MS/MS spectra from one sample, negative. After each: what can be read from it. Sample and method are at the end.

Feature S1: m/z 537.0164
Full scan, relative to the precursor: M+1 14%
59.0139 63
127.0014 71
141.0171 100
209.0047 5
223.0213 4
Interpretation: No annotation. It comes off at 8.9 min. CE 77.

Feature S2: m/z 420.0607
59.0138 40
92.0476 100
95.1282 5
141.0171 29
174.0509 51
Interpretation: Best formula C20H15F3NO4P as [M-H]-; not identified further. It comes off at 8.9 min. CE 77.

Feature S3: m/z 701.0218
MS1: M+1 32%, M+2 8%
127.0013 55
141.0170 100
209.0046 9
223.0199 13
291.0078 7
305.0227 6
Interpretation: Unknown. It comes off at 8.9 min. CE 77.

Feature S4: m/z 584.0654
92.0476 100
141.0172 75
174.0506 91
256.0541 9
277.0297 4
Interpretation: No annotation. It comes off at 9.0 min. CE 77.

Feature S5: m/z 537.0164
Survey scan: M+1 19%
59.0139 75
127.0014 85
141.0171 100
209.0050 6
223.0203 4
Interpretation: No confident match or formula. It comes off at 9.0 min. CE 77.

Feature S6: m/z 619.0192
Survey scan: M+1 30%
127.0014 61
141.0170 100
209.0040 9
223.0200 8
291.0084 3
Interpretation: Unassigned. It comes off at 9.0 min. CE 77.

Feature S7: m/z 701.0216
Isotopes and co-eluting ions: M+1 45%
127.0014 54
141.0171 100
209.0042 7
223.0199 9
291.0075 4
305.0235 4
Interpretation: Unknown. It comes off at 9.0 min. CE 77.

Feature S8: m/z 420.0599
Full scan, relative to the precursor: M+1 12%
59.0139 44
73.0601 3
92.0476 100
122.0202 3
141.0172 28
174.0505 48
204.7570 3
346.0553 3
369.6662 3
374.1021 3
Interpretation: Not annotated. It comes off at 9.0 min. CE 77.

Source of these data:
Mass spectrometer: Thermo Orbitrap Exploris 240
Run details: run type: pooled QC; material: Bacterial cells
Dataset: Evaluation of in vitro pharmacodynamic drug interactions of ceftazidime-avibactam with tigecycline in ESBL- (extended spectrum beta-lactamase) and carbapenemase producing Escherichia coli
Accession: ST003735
